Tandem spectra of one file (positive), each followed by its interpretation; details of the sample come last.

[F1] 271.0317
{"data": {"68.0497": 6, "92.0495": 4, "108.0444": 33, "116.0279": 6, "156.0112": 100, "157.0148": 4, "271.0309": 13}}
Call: Neutral formula C9H10N4O2S2 ([M+H]+); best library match sulfamethizole, SMILES Cc1nnc(NS(=O)(=O)c2ccc(N)cc2)s1. tR 2.1 min.
Peaks: 92.0495 = C6H6N+ from *c1ccc(N)cc1; 108.0444 = C6H6NO+; 116.0279 = C3H6N3S+; 156.0112 = C6H6NO2S+ from *S(=O)(=O)c1ccc(N)cc1; 271.0309 = C9H11N4O2S2+ precursor

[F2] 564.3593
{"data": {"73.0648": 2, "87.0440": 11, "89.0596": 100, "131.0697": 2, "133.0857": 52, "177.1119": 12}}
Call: Putatively dodecaethylene glycol (C24H50O13, [M+NH4]+): OCCOCCOCCOCCOCCOCCOCCOCCOCCOCCOCCOCCO. tR 2.2 min.
Peaks: 73.0648 = C4H9O+; 87.0440 = C4H7O2+; 89.0596 = C4H9O2+ from *CCOCCO; 131.0697 = C6H11O3+; 133.0857 = C6H13O3+ from *CCOCCOCCO; 177.1119 = C8H17O4+ from *CCOCCOCCOCCO

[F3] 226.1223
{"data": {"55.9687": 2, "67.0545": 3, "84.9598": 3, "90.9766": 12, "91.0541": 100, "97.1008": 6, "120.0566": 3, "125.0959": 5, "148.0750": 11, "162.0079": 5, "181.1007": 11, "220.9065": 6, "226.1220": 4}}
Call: Likely formula C15H15NO ([M+H]+, ion C15H16NO+). Estimated probability 0.96. tR 3.0 min.
Peaks: 91.0541 = C7H7+; 148.0750 = C9H10NO+ loss of C6H6; 181.1007 = C14H13+ loss of CH3NO; 226.1220 = C15H16NO+ precursor
Candidates for C15H15NO [M+H]+, with the chance of each: N,N-dibenzylformamide, O=CN(Cc1ccccc1)Cc1ccccc1: 0.35; N-Benzyl-2-phenylacetamide, O=C(Cc1ccccc1)NCc1ccccc1: 0.12; other: 0.53

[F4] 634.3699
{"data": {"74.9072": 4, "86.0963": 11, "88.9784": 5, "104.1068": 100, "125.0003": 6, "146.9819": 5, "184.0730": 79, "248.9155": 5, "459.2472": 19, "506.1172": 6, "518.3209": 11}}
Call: The ion is C31H57NO10P+. Likely class: Glycerophospholipids. Estimated probability 0.98. tR 3.6 min.
Peaks: 86.0963 = C5H12N+; 104.1068 = C5H14NO+; 125.0003 = C2H6O4P+; 184.0730 = C5H15NO4P+

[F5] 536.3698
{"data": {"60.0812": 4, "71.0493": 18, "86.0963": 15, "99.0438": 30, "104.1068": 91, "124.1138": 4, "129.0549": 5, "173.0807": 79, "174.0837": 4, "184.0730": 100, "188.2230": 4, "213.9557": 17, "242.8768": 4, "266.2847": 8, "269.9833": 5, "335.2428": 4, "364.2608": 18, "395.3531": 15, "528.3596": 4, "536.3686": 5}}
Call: The ion is C27H55NO7P+. Likely class: Glycerophospholipids. Estimated probability 0.95. tR 4.1 min.
Peaks: 60.0812 = C3H10N+; 71.0493 = C4H7O+; 86.0963 = C5H12N+; 99.0438 = C5H7O2+; 104.1068 = C5H14NO+; 129.0549 = C6H9O3+; 173.0807 = C8H13O4+; 184.0730 = C5H15NO4P+; 266.2847 = C18H36N+; 364.2608 = C18H39NO4P+; 395.3531 = C25H47O3+; 536.3686 = C27H55NO7P+ precursor

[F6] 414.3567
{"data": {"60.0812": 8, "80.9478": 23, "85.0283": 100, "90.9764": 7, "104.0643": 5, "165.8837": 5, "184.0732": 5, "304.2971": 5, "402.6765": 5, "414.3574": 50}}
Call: The ion is C24H48NO4+. Likely class: Fatty Acyls. Estimated probability 0.98. tR 4.5 min.
Peaks: 60.0812 = C3H10N+; 85.0283 = C4H5O2+; 414.3574 = C24H48NO4+ precursor

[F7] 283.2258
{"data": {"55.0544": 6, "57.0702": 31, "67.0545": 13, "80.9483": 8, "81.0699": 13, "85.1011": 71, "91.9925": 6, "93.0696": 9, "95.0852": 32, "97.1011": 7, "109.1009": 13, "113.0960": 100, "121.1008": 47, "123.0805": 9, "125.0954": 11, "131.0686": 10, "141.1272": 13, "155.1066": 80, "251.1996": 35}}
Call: The ion is C17H31O3+. Estimated probability 1.00. tR 4.6 min.
Peaks: 55.0544 = C4H7+; 57.0702 = C4H9+; 67.0545 = C5H7+; 81.0699 = C6H9+; 85.1011 = C6H13+; 93.0696 = C7H9+; 95.0852 = C7H11+; 97.1011 = C7H13+; 109.1009 = C8H13+; 113.0960 = C7H13O+; 121.1008 = C9H13+; 123.0805 = C8H11O+; 125.0954 = C8H13O+; 141.1272 = C9H17O+; 155.1066 = C9H15O2+; 251.1996 = C16H27O2+ loss of CH4O

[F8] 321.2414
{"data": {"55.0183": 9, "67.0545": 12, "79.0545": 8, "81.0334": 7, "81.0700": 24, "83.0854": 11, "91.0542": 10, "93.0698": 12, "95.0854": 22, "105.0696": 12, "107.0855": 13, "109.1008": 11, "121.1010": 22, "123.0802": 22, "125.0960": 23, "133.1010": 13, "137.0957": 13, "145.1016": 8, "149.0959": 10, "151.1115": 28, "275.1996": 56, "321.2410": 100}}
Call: Likely formula C20H32O3 ([M+H]+, ion C20H33O3+). Estimated probability 0.86. tR 4.9 min.
Peaks: 55.0183 = C3H3O+; 67.0545 = C5H7+; 79.0545 = C6H7+; 81.0334 = C5H5O+; 81.0700 = C6H9+; 83.0854 = C6H11+; 91.0542 = C7H7+; 93.0698 = C7H9+; 95.0854 = C7H11+; 105.0696 = C8H9+; 107.0855 = C8H11+; 109.1008 = C8H13+; 121.1010 = C9H13+; 123.0802 = C8H11O+; 125.0960 = C8H13O+; 133.1010 = C10H13+; 137.0957 = C9H13O+; 145.1016 = C11H13+; 149.0959 = C10H13O+; 151.1115 = C10H15O+; 275.1996 = C18H27O2+ loss of C2H6O; 321.2410 = C20H33O3+ precursor

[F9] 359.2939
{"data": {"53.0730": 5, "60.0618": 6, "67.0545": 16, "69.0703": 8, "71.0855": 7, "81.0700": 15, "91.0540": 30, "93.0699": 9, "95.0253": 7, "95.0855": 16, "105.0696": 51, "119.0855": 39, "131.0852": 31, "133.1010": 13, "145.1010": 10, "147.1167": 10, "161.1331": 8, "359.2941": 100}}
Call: The ion is C24H39O2+. Estimated probability 1.00. tR 5.0 min.
Peaks: 67.0545 = C5H7+; 69.0703 = C5H9+; 71.0855 = C5H11+; 81.0700 = C6H9+; 91.0540 = C7H7+; 93.0699 = C7H9+; 95.0855 = C7H11+; 105.0696 = C8H9+; 119.0855 = C9H11+; 131.0852 = C10H11+; 133.1010 = C10H13+; 145.1010 = C11H13+; 147.1167 = C11H15+; 161.1331 = C12H17+; 359.2941 = C24H39O2+ precursor

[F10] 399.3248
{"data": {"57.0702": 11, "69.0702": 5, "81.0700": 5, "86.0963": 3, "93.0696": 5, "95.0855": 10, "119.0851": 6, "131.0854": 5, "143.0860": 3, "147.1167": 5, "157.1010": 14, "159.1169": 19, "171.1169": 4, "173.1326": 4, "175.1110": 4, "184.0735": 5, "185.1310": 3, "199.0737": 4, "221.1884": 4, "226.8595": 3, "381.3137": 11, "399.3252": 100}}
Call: Level 4: C27H43O2+. tR 5.3 min.
Peaks: 57.0702 = C4H9+; 69.0702 = C5H9+; 81.0700 = C6H9+; 93.0696 = C7H9+; 95.0855 = C7H11+; 119.0851 = C9H11+; 131.0854 = C10H11+; 143.0860 = C11H11+; 147.1167 = C11H15+; 157.1010 = C12H13+; 159.1169 = C12H15+; 171.1169 = C13H15+; 173.1326 = C13H17+; 175.1110 = C12H15O+; 381.3137 = C27H41O+ loss of H2O; 399.3252 = C27H43O2+ precursor

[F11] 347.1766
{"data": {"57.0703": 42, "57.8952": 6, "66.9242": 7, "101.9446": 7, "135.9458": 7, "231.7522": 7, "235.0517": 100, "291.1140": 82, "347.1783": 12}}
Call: Likely formula C20H27O3P ([M+H]+, ion C20H28O3P+). Likely class: Benzene and substituted derivatives. Estimated probability 0.97. tR 10.7 min.
Peaks: 57.0703 = C4H9+; 235.0517 = C12H12O3P+; 291.1140 = C16H20O3P+ loss of C4H8; 347.1783 = C20H28O3P+ precursor
Candidates for C20H27O3P [M+H]+, with the chance of each: CC(C)(C)c1ccc(O[PH](=O)Oc2ccc(C(C)(C)C)cc2)cc1 (in silico): 0.11; bis(4-butan-2-ylphenyl) hydrogen phosphite, CCC(C)c1ccc(OP(O)Oc2ccc(C(C)CC)cc2)cc1: 0.06; bis(3-tert-butylphenyl) hydrogen phosphite, CC(C)(C)c1cccc(OP(O)Oc2cccc(C(C)(C)C)c2)c1: 0.04; CC(C)(C)c1ccccc1O[PH](=O)Oc1ccccc1C(C)(C)C (in silico): 0.03; (4-tert-butylphenoxy)-(4-tert-butylphenyl)phosphinic acid, CC(C)(C)c1ccc(OP(=O)(O)c2ccc(C(C)(C)C)cc2)cc1: 0.03; other: 0.73

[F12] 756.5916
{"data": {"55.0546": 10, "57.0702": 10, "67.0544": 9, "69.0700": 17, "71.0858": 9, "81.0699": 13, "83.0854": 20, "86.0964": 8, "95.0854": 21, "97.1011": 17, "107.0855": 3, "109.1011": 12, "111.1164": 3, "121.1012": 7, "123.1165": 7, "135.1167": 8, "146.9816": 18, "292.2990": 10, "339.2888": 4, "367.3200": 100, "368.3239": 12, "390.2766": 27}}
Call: Likely formula C43H82NO7P ([M+H]+, ion C43H83NO7P+). Likely class: Glycerophospholipids. Estimated probability 0.97. tR 10.8 min.
Peaks: 55.0546 = C4H7+; 57.0702 = C4H9+; 67.0544 = C5H7+; 69.0700 = C5H9+; 71.0858 = C5H11+; 81.0699 = C6H9+; 83.0854 = C6H11+; 86.0964 = C5H12N+; 95.0854 = C7H11+; 97.1011 = C7H13+; 109.1011 = C8H13+; 121.1012 = C9H13+; 123.1165 = C9H15+; 135.1167 = C10H15+; 292.2990 = C20H38N+; 367.3200 = C23H43O3+; 390.2766 = C20H41NO4P+

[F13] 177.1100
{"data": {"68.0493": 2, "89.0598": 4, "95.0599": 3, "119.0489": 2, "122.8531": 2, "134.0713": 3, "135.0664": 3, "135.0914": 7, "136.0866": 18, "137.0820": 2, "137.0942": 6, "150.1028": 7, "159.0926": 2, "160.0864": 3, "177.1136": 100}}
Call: The ion is C9H13N4+. Estimated probability 0.91. tR 13.9 min.
Peaks: 68.0493 = C4H6N+; 95.0599 = C5H7N2+ loss of C4H6N2; 134.0713 = C7H8N3+ loss of C2H5N; 135.0664 = C6H7N4+ loss of C3H6; 135.0914 = C8H11N2+ loss of CH2N2; 136.0866 = C7H10N3+ loss of C2H3N; 137.0820 = C6H9N4+ loss of C3H4; 137.0942 = C7H11N3+•; 150.1028 = C8H12N3+ loss of HCN; 160.0864 = C9H10N3+ loss of NH3; 177.1136 = C9H13N4+ precursor

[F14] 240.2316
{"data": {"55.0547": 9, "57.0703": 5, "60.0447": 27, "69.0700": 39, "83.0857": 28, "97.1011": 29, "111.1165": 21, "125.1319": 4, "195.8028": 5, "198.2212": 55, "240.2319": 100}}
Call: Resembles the [M+H-H2O]+ spectrum of N-(10-hydroxy-10-methylundecyl)acetamide (CC(=O)NCCCCCCCCCC(C)(C)O, m/z 226.2165); the precursor differs by +CH2. Ion formula C15H30NO+. Likely change: one more CH2 (methylated form or homolog). The link is tentative. tR 14.0 min.
Peaks: 55.0547 = C4H7+; 57.0703 = C4H9+; 60.0447 = C2H6NO+; 69.0700 = C5H9+; 83.0857 = C6H11+; 97.1011 = C7H13+; 111.1165 = C8H15+; 125.1319 = C9H17+; 198.2212 = C13H28N+ loss of C2H2O; 240.2319 = C15H30NO+ precursor

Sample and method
Instrument: Q Exactive
Run type: blank
Project: ABX 3D Mouse Plates 22-28
Keywords: 3DMouse
